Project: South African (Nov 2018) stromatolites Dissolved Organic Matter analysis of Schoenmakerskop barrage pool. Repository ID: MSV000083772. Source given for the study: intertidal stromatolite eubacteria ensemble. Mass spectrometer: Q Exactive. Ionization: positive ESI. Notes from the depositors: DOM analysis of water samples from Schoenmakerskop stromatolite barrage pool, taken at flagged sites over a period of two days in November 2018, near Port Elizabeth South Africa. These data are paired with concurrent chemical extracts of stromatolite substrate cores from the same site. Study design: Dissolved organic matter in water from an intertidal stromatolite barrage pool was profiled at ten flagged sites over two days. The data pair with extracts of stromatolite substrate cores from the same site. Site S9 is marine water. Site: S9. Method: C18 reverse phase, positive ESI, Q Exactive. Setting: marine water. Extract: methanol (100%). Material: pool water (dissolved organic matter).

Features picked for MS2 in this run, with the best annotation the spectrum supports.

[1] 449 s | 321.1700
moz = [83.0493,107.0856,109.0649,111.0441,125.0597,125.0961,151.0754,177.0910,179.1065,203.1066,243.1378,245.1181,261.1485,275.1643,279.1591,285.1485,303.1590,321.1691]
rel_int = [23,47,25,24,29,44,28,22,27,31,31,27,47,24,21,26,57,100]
The ion is C18H25O5+. Estimated probability 0.99.
Peak assignments: 321.1691 precursor | 303.1590 C18H23O4+ (loss of H2O) | 285.1485 C18H21O3+ (loss of 2 H2O) | 279.1591 C16H23O4+ (loss of C2H2O) | 275.1643 C17H23O3+ (loss of CH2O2) | 261.1485 C16H21O3+ (loss of C2H4O2) | 245.1181 C15H17O3+ (loss of C3H8O2) | 243.1378 C16H19O2+ (loss of C2H6O3) | 203.1066 C13H15O2+ | 179.1065 C11H15O2+ | 177.0910 C11H13O2+ | 151.0754 C9H11O2+ | 125.0961 C8H13O+ | 125.0597 C7H9O2+ | 111.0441 C6H7O2+ | 109.0649 C7H9O+ | 107.0856 C8H11+ | 83.0493 C5H7O+

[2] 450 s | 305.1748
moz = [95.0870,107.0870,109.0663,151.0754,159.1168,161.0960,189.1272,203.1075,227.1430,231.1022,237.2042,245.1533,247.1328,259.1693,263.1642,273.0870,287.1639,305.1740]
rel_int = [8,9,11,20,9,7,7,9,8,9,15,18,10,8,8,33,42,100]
The ion is C18H25O4+. Estimated probability 1.00.
Peak assignments: 305.1740 precursor | 287.1639 C18H23O3+ (loss of H2O) | 263.1642 C16H23O3+ (loss of C2H2O) | 259.1693 C17H23O2+ (loss of CH2O2) | 247.1328 C15H19O3+ (loss of C3H6O) | 245.1533 C16H21O2+ (loss of C2H4O2) | 231.1022 C14H15O3+ (loss of C4H10O) | 227.1430 C16H19O+ (loss of C2H6O3) | 203.1075 C13H15O2+ | 189.1272 C13H17O+ | 161.0960 C11H13O+ | 159.1168 C12H15+ | 151.0754 C9H11O2+

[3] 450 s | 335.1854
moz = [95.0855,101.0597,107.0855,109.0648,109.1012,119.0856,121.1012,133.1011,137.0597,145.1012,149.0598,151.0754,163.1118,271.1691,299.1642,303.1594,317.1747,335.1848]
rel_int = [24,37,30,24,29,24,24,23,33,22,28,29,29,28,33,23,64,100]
The ion is C19H27O5+. Estimated probability 0.99.
Peak assignments: 335.1848 precursor | 317.1747 C19H25O4+ (loss of H2O) | 303.1594 C18H23O4+ (loss of CH4O) | 299.1642 C19H23O3+ (loss of 2 H2O) | 271.1691 C18H23O2+ (loss of CH2O2 + H2O) | 163.1118 C11H15O+ | 151.0754 C9H11O2+ | 149.0598 C9H9O2+ | 145.1012 C11H13+ | 137.0597 C8H9O2+ | 133.1011 C10H13+ | 121.1012 C9H13+ | 119.0856 C9H11+ | 109.1012 C8H13+ | 109.0648 C7H9O+ | 107.0855 C8H11+ | 101.0597 C5H9O2+ | 95.0855 C7H11+

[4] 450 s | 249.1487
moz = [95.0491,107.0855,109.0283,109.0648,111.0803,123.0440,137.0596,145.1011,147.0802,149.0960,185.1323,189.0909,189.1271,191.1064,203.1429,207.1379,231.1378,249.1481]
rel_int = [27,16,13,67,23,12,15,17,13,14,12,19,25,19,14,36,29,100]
The ion is C15H21O3+. Estimated probability 1.00.
Peak assignments: 249.1481 precursor | 231.1378 C15H19O2+ (loss of H2O) | 207.1379 C13H19O2+ (loss of C2H2O) | 203.1429 C14H19O+ (loss of CH2O2) | 191.1064 C12H15O2+ (loss of C3H6O) | 189.1271 C13H17O+ (loss of C2H4O2) | 189.0909 C12H13O2+ (loss of C3H8O) | 185.1323 C14H17+ (loss of CH2O2 + H2O) | 149.0960 C10H13O+ | 147.0802 C10H11O+ | 145.1011 C11H13+ | 137.0596 C8H9O2+ | 123.0440 C7H7O2+ | 111.0803 C7H11O+ | 109.0648 C7H9O+ | 109.0283 C6H5O2+ | 107.0855 C8H11+ | 95.0491 C6H7O+

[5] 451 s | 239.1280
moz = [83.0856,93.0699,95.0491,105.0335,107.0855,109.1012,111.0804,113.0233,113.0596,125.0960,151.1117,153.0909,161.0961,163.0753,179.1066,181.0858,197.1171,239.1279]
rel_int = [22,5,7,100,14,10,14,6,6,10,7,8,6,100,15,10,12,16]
C13H19O4+; most likely C13H18O4 as [M+H]+. No structure assigned. Class: Benzene and substituted derivatives. Estimated probability 0.98.
Peak assignments: 239.1279 precursor | 197.1171 C11H17O3+ (loss of C2H2O) | 181.0858 C10H13O3+ (loss of C3H6O) | 179.1066 C11H15O2+ (loss of C2H4O2) | 163.0753 C10H11O2+ (loss of C3H8O2) | 161.0961 C11H13O+ (loss of C2H6O3) | 153.0909 C9H13O2+ (loss of C4H6O2) | 151.1117 C10H15O+ (loss of C3H4O3) | 125.0960 C8H13O+ | 113.0596 C6H9O2+ | 113.0233 C5H5O3+ | 111.0804 C7H11O+ | 109.1012 C8H13+ | 107.0855 C8H11+ | 105.0335 C7H5O+ | 95.0491 C6H7O+ | 93.0699 C7H9+ | 83.0856 C6H11+

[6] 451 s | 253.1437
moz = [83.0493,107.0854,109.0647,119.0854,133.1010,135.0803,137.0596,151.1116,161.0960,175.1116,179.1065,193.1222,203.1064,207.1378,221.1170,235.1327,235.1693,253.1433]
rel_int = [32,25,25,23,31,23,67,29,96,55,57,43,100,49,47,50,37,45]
The ion is C14H21O4+. Estimated probability 1.00.
Peak assignments: 253.1433 precursor | 235.1327 C14H19O3+ (loss of H2O) | 221.1170 C13H17O3+ (loss of CH4O) | 207.1378 C13H19O2+ (loss of CH2O2) | 203.1064 C13H15O2+ (loss of CH6O2) | 193.1222 C12H17O2+ (loss of C2H4O2) | 179.1065 C11H15O2+ (loss of C3H6O2) | 175.1116 C12H15O+ (loss of C2H6O3) | 161.0960 C11H13O+ (loss of C3H8O3) | 151.1116 C10H15O+ | 137.0596 C8H9O2+ | 135.0803 C9H11O+ | 133.1010 C10H13+ | 119.0854 C9H11+ | 109.0647 C7H9O+ | 107.0854 C8H11+ | 83.0493 C5H7O+

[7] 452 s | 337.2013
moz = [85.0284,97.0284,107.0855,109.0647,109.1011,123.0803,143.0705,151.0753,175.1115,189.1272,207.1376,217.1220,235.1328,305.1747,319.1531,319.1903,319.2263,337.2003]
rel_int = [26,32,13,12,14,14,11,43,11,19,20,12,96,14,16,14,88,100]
The ion is C19H29O5+. Estimated probability 0.98.
Peak assignments: 337.2003 precursor | 319.1903 C19H27O4+ (loss of H2O) | 305.1747 C18H25O4+ (loss of CH4O) | 235.1328 C14H19O3+ | 217.1220 C14H17O2+ | 207.1376 C13H19O2+ | 189.1272 C13H17O+ | 175.1115 C12H15O+ | 151.0753 C9H11O2+ | 143.0705 C7H11O3+ | 123.0803 C8H11O+ | 109.1011 C8H13+ | 109.0647 C7H9O+ | 107.0855 C8H11+ | 97.0284 C5H5O2+ | 85.0284 C4H5O2+

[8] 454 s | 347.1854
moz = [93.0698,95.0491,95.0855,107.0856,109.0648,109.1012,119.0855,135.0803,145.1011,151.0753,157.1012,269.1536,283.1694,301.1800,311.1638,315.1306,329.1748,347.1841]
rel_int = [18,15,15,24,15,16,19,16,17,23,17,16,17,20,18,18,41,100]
The ion is best explained as C20H27O5+.
Peak assignments: 347.1841 precursor | 329.1748 C20H25O4+ (loss of H2O) | 311.1638 C20H23O3+ (loss of 2 H2O) | 301.1800 C19H25O3+ (loss of CH2O2) | 283.1694 C19H23O2+ (loss of CH2O2 + H2O) | 269.1536 C18H21O2+ (loss of C2H6O3) | 157.1012 C12H13+ | 151.0753 C9H11O2+ | 145.1011 C11H13+ | 135.0803 C9H11O+ | 119.0855 C9H11+ | 109.1012 C8H13+ | 109.0648 C7H9O+ | 107.0856 C8H11+ | 95.0855 C7H11+ | 95.0491 C6H7O+ | 93.0698 C7H9+

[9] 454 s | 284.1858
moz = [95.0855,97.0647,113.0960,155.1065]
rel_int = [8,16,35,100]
The ion is C15H26NO4+. Estimated probability 1.00.
Peak assignments: 155.1065 C9H15O2+ | 113.0960 C7H13O+ | 97.0647 C6H9O+ | 95.0855 C7H11+

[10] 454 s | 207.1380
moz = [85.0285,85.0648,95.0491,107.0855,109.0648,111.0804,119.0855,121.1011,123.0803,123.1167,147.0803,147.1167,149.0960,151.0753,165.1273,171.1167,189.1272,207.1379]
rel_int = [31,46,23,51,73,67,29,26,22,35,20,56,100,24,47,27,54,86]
The ion is C13H19O2+. Estimated probability 1.00.
Peak assignments: 207.1379 precursor | 189.1272 C13H17O+ (loss of H2O) | 171.1167 C13H15+ (loss of 2 H2O) | 165.1273 C11H17O+ (loss of C2H2O) | 151.0753 C9H11O2+ (loss of C4H8) | 149.0960 C10H13O+ (loss of C3H6O) | 147.1167 C11H15+ (loss of C2H4O2) | 147.0803 C10H11O+ (loss of C3H8O) | 123.1167 C9H15+ (loss of C4H4O2) | 123.0803 C8H11O+ (loss of C5H8O) | 121.1011 C9H13+ (loss of C4H6O2) | 119.0855 C9H11+ (loss of C4H8O2) | 111.0804 C7H11O+ (loss of C6H8O) | 109.0648 C7H9O+ (loss of C6H10O) | 107.0855 C8H11+ | 95.0491 C6H7O+ | 85.0648 C5H9O+ | 85.0285 C4H5O2+

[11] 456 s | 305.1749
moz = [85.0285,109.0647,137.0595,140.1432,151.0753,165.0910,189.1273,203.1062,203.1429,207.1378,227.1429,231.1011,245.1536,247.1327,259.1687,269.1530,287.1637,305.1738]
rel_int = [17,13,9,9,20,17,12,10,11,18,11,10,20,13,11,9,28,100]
The ion is C18H25O4+. Estimated probability 1.00.
Peak assignments: 305.1738 precursor | 287.1637 C18H23O3+ (loss of H2O) | 269.1530 C18H21O2+ (loss of 2 H2O) | 259.1687 C17H23O2+ (loss of CH2O2) | 247.1327 C15H19O3+ (loss of C3H6O) | 245.1536 C16H21O2+ (loss of C2H4O2) | 231.1011 C14H15O3+ (loss of C4H10O) | 227.1429 C16H19O+ (loss of C2H6O3) | 207.1378 C13H19O2+ (loss of C5H6O2) | 203.1429 C14H19O+ | 203.1062 C13H15O2+ | 189.1273 C13H17O+ | 165.0910 C10H13O2+ | 151.0753 C9H11O2+ | 137.0595 C8H9O2+ | 109.0647 C7H9O+ | 85.0285 C4H5O2+

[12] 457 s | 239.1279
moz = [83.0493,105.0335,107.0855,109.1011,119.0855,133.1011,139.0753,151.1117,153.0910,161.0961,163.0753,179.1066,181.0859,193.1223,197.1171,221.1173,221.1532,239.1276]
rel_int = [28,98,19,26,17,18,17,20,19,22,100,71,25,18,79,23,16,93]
C13H19O4+; most likely C13H18O4 as [M+H]+. No structure assigned. Class: Benzene and substituted derivatives. Estimated probability 0.97.
Peak assignments: 239.1276 precursor | 221.1173 C13H17O3+ (loss of H2O) | 197.1171 C11H17O3+ (loss of C2H2O) | 193.1223 C12H17O2+ (loss of CH2O2) | 181.0859 C10H13O3+ (loss of C3H6O) | 179.1066 C11H15O2+ (loss of C2H4O2) | 163.0753 C10H11O2+ (loss of C3H8O2) | 161.0961 C11H13O+ (loss of C2H6O3) | 153.0910 C9H13O2+ (loss of C4H6O2) | 151.1117 C10H15O+ (loss of C3H4O3) | 139.0753 C8H11O2+ | 133.1011 C10H13+ | 119.0855 C9H11+ | 109.1011 C8H13+ | 107.0855 C8H11+ | 105.0335 C7H5O+ | 83.0493 C5H7O+

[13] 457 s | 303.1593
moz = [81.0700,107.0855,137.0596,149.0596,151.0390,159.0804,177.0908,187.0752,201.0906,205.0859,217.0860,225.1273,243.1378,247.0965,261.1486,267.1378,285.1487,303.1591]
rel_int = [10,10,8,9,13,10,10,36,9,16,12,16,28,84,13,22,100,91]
The ion is C18H23O4+. Estimated probability 1.00.
Peak assignments: 303.1591 precursor | 285.1487 C18H21O3+ (loss of H2O) | 267.1378 C18H19O2+ (loss of 2 H2O) | 261.1486 C16H21O3+ (loss of C2H2O) | 247.0965 C14H15O4+ (loss of C4H8) | 243.1378 C16H19O2+ (loss of C2H4O2) | 225.1273 C16H17O+ (loss of C2H6O3) | 217.0860 C13H13O3+ (loss of C5H10O) | 205.0859 C12H13O3+ (loss of C6H10O) | 201.0906 C13H13O2+ | 187.0752 C12H11O2+ | 177.0908 C11H13O2+ | 159.0804 C11H11O+ | 151.0390 C8H7O3+ | 149.0596 C9H9O2+ | 137.0596 C8H9O2+ | 107.0855 C8H11+ | 81.0700 C6H9+

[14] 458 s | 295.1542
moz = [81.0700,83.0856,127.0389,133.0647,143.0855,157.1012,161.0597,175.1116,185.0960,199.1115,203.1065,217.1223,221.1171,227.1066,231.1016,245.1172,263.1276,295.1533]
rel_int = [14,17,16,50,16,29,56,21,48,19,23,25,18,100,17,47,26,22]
The ion is C16H23O5+. Estimated probability 1.00.
Peak assignments: 295.1533 precursor | 263.1276 C15H19O4+ (loss of CH4O) | 245.1172 C15H17O3+ (loss of CH6O2) | 231.1016 C14H15O3+ (loss of C2H8O2) | 227.1066 C15H15O2+ (loss of CH8O3) | 221.1171 C13H17O3+ (loss of C3H6O2) | 217.1223 C14H17O2+ (loss of C2H6O3) | 203.1065 C13H15O2+ (loss of C3H8O3) | 199.1115 C14H15O+ (loss of C2H8O4) | 185.0960 C13H13O+ | 175.1116 C12H15O+ | 161.0597 C10H9O2+ | 157.1012 C12H13+ | 143.0855 C11H11+ | 133.0647 C9H9O+ | 127.0389 C6H7O3+ | 83.0856 C6H11+ | 81.0700 C6H9+

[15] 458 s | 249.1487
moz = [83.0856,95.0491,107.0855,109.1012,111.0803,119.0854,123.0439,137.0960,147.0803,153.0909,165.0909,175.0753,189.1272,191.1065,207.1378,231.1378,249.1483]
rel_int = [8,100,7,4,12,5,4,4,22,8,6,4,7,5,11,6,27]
The ion is C15H21O3+. Estimated probability 1.00.
Peak assignments: 249.1483 precursor | 231.1378 C15H19O2+ (loss of H2O) | 207.1378 C13H19O2+ (loss of C2H2O) | 191.1065 C12H15O2+ (loss of C3H6O) | 189.1272 C13H17O+ (loss of C2H4O2) | 175.0753 C11H11O2+ (loss of C4H10O) | 165.0909 C10H13O2+ (loss of C5H8O) | 153.0909 C9H13O2+ (loss of C6H8O) | 147.0803 C10H11O+ | 137.0960 C9H13O+ | 123.0439 C7H7O2+ | 119.0854 C9H11+ | 111.0803 C7H11O+ | 109.1012 C8H13+ | 107.0855 C8H11+ | 95.0491 C6H7O+ | 83.0856 C6H11+

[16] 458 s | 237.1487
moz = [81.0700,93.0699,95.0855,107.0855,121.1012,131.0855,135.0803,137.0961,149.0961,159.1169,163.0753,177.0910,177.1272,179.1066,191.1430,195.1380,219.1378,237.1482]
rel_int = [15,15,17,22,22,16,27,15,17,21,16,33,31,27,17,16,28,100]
C14H21O3+; most likely C14H20O3 as [M+H]+. No structure assigned. Estimated probability 0.83.
Peak assignments: 237.1482 precursor | 219.1378 C14H19O2+ (loss of H2O) | 195.1380 C12H19O2+ (loss of C2H2O) | 191.1430 C13H19O+ (loss of CH2O2) | 179.1066 C11H15O2+ (loss of C3H6O) | 177.1272 C12H17O+ (loss of C2H4O2) | 177.0910 C11H13O2+ (loss of C3H8O) | 163.0753 C10H11O2+ (loss of C4H10O) | 159.1169 C12H15+ (loss of C2H6O3) | 149.0961 C10H13O+ (loss of C4H8O2) | 137.0961 C9H13O+ | 135.0803 C9H11O+ | 131.0855 C10H11+ | 121.1012 C9H13+ | 107.0855 C8H11+ | 95.0855 C7H11+ | 93.0699 C7H9+ | 81.0700 C6H9+
Structure candidates for C14H20O3 [M+H]+, most likely first: CC(=O)C=C(C)C12OOC(C=C1C)CC2(C)C: 0.11 | foedanolide, CCCCC1C(=O)C(C)=C(C)C12CCC(=O)O2: 0.04 | other: 0.85

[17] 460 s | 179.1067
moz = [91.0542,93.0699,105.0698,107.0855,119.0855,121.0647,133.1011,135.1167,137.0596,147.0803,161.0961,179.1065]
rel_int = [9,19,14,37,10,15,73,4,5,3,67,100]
The ion is C11H15O2+. Estimated probability 1.00. May be an in-source fragment of 12.
Peak assignments: 179.1065 precursor | 161.0961 C11H13O+ (loss of H2O) | 147.0803 C10H11O+ (loss of CH4O) | 137.0596 C8H9O2+ (loss of C3H6) | 135.1167 C10H15+ (loss of CO2) | 133.1011 C10H13+ (loss of CH2O2) | 121.0647 C8H9O+ (loss of C3H6O) | 119.0855 C9H11+ (loss of C2H4O2) | 107.0855 C8H11+ (loss of C3H4O2) | 105.0698 C8H9+ (loss of C3H6O2) | 93.0699 C7H9+ (loss of C4H6O2) | 91.0542 C7H7+ (loss of C4H8O2)

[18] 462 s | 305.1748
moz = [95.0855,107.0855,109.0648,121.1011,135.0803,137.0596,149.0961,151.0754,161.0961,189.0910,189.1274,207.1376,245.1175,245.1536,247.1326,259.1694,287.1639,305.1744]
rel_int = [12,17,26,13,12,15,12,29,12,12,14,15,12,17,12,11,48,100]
The ion is C18H25O4+. Estimated probability 1.00.
Peak assignments: 305.1744 precursor | 287.1639 C18H23O3+ (loss of H2O) | 259.1694 C17H23O2+ (loss of CH2O2) | 247.1326 C15H19O3+ (loss of C3H6O) | 245.1536 C16H21O2+ (loss of C2H4O2) | 245.1175 C15H17O3+ (loss of C3H8O) | 207.1376 C13H19O2+ (loss of C5H6O2) | 189.1274 C13H17O+ | 189.0910 C12H13O2+ | 161.0961 C11H13O+ | 151.0754 C9H11O2+ | 149.0961 C10H13O+ | 137.0596 C8H9O2+ | 135.0803 C9H11O+ | 121.1011 C9H13+ | 109.0648 C7H9O+ | 107.0855 C8H11+ | 95.0855 C7H11+

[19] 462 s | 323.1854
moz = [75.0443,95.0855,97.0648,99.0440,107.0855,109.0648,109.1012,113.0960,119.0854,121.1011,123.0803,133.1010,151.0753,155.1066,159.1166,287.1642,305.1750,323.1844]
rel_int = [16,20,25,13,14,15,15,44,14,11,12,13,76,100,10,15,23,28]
The ion is C18H27O5+. Estimated probability 0.99.
Peak assignments: 323.1844 precursor | 305.1750 C18H25O4+ (loss of H2O) | 287.1642 C18H23O3+ (loss of 2 H2O) | 159.1166 C12H15+ | 155.1066 C9H15O2+ | 151.0753 C9H11O2+ | 133.1010 C10H13+ | 123.0803 C8H11O+ | 121.1011 C9H13+ | 119.0854 C9H11+ | 113.0960 C7H13O+ | 109.1012 C8H13+ | 109.0648 C7H9O+ | 107.0855 C8H11+ | 99.0440 C5H7O2+ | 97.0648 C6H9O+ | 95.0855 C7H11+ | 75.0443 C3H7O2+

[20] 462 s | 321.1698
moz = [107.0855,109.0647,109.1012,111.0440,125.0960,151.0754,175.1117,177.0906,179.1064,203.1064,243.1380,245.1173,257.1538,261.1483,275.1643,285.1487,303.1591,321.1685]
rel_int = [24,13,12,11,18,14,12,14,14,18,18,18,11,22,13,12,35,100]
The ion is C18H25O5+. Estimated probability 1.00.
Peak assignments: 321.1685 precursor | 303.1591 C18H23O4+ (loss of H2O) | 285.1487 C18H21O3+ (loss of 2 H2O) | 275.1643 C17H23O3+ (loss of CH2O2) | 261.1483 C16H21O3+ (loss of C2H4O2) | 257.1538 C17H21O2+ (loss of CH2O2 + H2O) | 245.1173 C15H17O3+ (loss of C3H8O2) | 243.1380 C16H19O2+ (loss of C2H6O3) | 203.1064 C13H15O2+ | 179.1064 C11H15O2+ | 177.0906 C11H13O2+ | 175.1117 C12H15O+ | 151.0754 C9H11O2+ | 125.0960 C8H13O+ | 111.0440 C6H7O2+ | 109.1012 C8H13+ | 109.0647 C7H9O+ | 107.0855 C8H11+

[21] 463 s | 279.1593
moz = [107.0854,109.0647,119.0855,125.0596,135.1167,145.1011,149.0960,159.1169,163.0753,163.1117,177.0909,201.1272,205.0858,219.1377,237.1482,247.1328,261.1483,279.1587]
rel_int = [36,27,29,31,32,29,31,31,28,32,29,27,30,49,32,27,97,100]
The ion is C16H23O4+. Estimated probability 1.00.
Peak assignments: 279.1587 precursor | 261.1483 C16H21O3+ (loss of H2O) | 247.1328 C15H19O3+ (loss of CH4O) | 237.1482 C14H21O3+ (loss of C2H2O) | 219.1377 C14H19O2+ (loss of C2H4O2) | 205.0858 C12H13O3+ (loss of C4H10O) | 201.1272 C14H17O+ (loss of C2H6O3) | 177.0909 C11H13O2+ | 163.1117 C11H15O+ | 163.0753 C10H11O2+ | 159.1169 C12H15+ | 149.0960 C10H13O+ | 145.1011 C11H13+ | 135.1167 C10H15+ | 125.0596 C7H9O2+ | 119.0855 C9H11+ | 109.0647 C7H9O+ | 107.0854 C8H11+

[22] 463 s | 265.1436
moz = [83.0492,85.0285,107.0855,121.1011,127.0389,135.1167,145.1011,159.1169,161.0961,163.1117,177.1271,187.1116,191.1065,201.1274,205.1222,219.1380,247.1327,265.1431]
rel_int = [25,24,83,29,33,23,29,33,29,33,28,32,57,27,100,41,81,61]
The ion is C15H21O4+. Estimated probability 1.00.
Peak assignments: 265.1431 precursor | 247.1327 C15H19O3+ (loss of H2O) | 219.1380 C14H19O2+ (loss of CH2O2) | 205.1222 C13H17O2+ (loss of C2H4O2) | 201.1274 C14H17O+ (loss of CH2O2 + H2O) | 191.1065 C12H15O2+ (loss of C3H6O2) | 187.1116 C13H15O+ (loss of C2H6O3) | 177.1271 C12H17O+ (loss of C3H4O3) | 163.1117 C11H15O+ | 161.0961 C11H13O+ | 159.1169 C12H15+ | 145.1011 C11H13+ | 135.1167 C10H15+ | 127.0389 C6H7O3+ | 121.1011 C9H13+ | 107.0855 C8H11+ | 85.0285 C4H5O2+ | 83.0492 C5H7O+

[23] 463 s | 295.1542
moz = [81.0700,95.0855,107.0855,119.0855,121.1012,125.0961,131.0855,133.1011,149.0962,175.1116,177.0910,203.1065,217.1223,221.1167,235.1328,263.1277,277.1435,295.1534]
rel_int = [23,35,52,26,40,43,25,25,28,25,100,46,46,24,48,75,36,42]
The ion is C16H23O5+. Estimated probability 0.98.
Peak assignments: 295.1534 precursor | 277.1435 C16H21O4+ (loss of H2O) | 263.1277 C15H19O4+ (loss of CH4O) | 235.1328 C14H19O3+ (loss of C2H4O2) | 221.1167 C13H17O3+ (loss of C3H6O2) | 217.1223 C14H17O2+ (loss of C2H6O3) | 203.1065 C13H15O2+ (loss of C3H8O3) | 177.0910 C11H13O2+ | 175.1116 C12H15O+ | 149.0962 C10H13O+ | 133.1011 C10H13+ | 131.0855 C10H11+ | 125.0961 C8H13O+ | 121.1012 C9H13+ | 119.0855 C9H11+ | 107.0855 C8H11+ | 95.0855 C7H11+ | 81.0700 C6H9+
Structure candidates for C16H22O5 [M+H]+, most likely first: COC12CC34OC3CCC(C)C4(C)C(O)C1=C(C)C(=O)O2: 0.08 | COC(=O)C1C2C(=O)C(C)(C)C(C(C)=C2C)C1C(=O)OC: 0.04 | other: 0.88

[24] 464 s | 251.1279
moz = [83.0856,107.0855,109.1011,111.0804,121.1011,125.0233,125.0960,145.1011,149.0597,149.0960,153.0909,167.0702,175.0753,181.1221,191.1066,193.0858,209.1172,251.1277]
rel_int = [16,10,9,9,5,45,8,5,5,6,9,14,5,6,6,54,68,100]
The ion is C14H19O4+. Estimated probability 1.00.
Peak assignments: 251.1277 precursor | 209.1172 C12H17O3+ (loss of C2H2O) | 193.0858 C11H13O3+ (loss of C3H6O) | 191.1066 C12H15O2+ (loss of C2H4O2) | 181.1221 C11H17O2+ (loss of C3H2O2) | 175.0753 C11H11O2+ (loss of C3H8O2) | 167.0702 C9H11O3+ (loss of C5H8O) | 153.0909 C9H13O2+ (loss of C5H6O2) | 149.0960 C10H13O+ | 149.0597 C9H9O2+ | 145.1011 C11H13+ | 125.0960 C8H13O+ | 125.0233 C6H5O3+ | 121.1011 C9H13+ | 111.0804 C7H11O+ | 109.1011 C8H13+ | 107.0855 C8H11+ | 83.0856 C6H11+

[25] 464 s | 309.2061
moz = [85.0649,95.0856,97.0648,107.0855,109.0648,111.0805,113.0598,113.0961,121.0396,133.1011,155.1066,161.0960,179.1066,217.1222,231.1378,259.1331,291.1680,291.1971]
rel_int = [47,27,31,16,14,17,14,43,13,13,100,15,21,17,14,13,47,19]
The ion is C18H29O4+. Estimated probability 1.00.
Peak assignments: 231.1378 C15H19O2+ (loss of C3H10O2) | 179.1066 C11H15O2+ | 161.0960 C11H13O+ | 155.1066 C9H15O2+ | 133.1011 C10H13+ | 113.0961 C7H13O+ | 113.0598 C6H9O2+ | 111.0805 C7H11O+ | 109.0648 C7H9O+ | 107.0855 C8H11+ | 97.0648 C6H9O+ | 95.0856 C7H11+ | 85.0649 C5H9O+

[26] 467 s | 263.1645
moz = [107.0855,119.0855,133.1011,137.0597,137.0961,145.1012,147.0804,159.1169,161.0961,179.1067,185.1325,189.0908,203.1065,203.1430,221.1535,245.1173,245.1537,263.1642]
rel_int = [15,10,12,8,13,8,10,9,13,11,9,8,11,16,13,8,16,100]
The ion is C16H23O3+. Estimated probability 1.00.
Peak assignments: 263.1642 precursor | 245.1537 C16H21O2+ (loss of H2O) | 221.1535 C14H21O2+ (loss of C2H2O) | 203.1430 C14H19O+ (loss of C2H4O2) | 203.1065 C13H15O2+ (loss of C3H8O) | 189.0908 C12H13O2+ (loss of C4H10O) | 185.1325 C14H17+ (loss of C2H6O3) | 179.1067 C11H15O2+ (loss of C5H8O) | 161.0961 C11H13O+ | 159.1169 C12H15+ | 147.0804 C10H11O+ | 145.1012 C11H13+ | 137.0961 C9H13O+ | 137.0597 C8H9O2+ | 133.1011 C10H13+ | 119.0855 C9H11+ | 107.0855 C8H11+

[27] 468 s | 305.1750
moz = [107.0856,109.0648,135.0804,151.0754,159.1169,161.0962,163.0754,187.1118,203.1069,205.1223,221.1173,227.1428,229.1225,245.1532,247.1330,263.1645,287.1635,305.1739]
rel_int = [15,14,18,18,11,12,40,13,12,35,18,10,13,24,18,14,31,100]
The ion is C18H25O4+. Estimated probability 1.00.
Peak assignments: 305.1739 precursor | 287.1635 C18H23O3+ (loss of H2O) | 263.1645 C16H23O3+ (loss of C2H2O) | 247.1330 C15H19O3+ (loss of C3H6O) | 245.1532 C16H21O2+ (loss of C2H4O2) | 229.1225 C15H17O2+ (loss of C3H8O2) | 227.1428 C16H19O+ (loss of C2H6O3) | 221.1173 C13H17O3+ (loss of C5H8O) | 205.1223 C13H17O2+ | 203.1069 C13H15O2+ | 187.1118 C13H15O+ | 163.0754 C10H11O2+ | 161.0962 C11H13O+ | 159.1169 C12H15+ | 151.0754 C9H11O2+ | 135.0804 C9H11O+ | 109.0648 C7H9O+ | 107.0856 C8H11+

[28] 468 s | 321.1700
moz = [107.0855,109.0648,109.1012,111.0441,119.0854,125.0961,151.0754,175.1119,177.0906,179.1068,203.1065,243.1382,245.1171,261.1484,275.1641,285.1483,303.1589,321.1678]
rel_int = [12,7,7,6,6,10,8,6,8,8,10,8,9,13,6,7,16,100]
The ion is C18H25O5+. Estimated probability 0.99.
Peak assignments: 321.1678 precursor | 303.1589 C18H23O4+ (loss of H2O) | 285.1483 C18H21O3+ (loss of 2 H2O) | 275.1641 C17H23O3+ (loss of CH2O2) | 261.1484 C16H21O3+ (loss of C2H4O2) | 245.1171 C15H17O3+ (loss of C3H8O2) | 243.1382 C16H19O2+ (loss of C2H6O3) | 203.1065 C13H15O2+ | 179.1068 C11H15O2+ | 177.0906 C11H13O2+ | 175.1119 C12H15O+ | 151.0754 C9H11O2+ | 125.0961 C8H13O+ | 119.0854 C9H11+ | 111.0441 C6H7O2+ | 109.1012 C8H13+ | 109.0648 C7H9O+ | 107.0855 C8H11+

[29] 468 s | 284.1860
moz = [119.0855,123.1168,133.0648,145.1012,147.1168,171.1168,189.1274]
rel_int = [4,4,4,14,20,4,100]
The ion is C15H26NO4+. Estimated probability 1.00.
Peak assignments: 189.1274 C13H17O+ (loss of C2H9NO3) | 171.1168 C13H15+ | 147.1168 C11H15+ | 145.1012 C11H13+ | 133.0648 C9H9O+ | 123.1168 C9H15+ | 119.0855 C9H11+
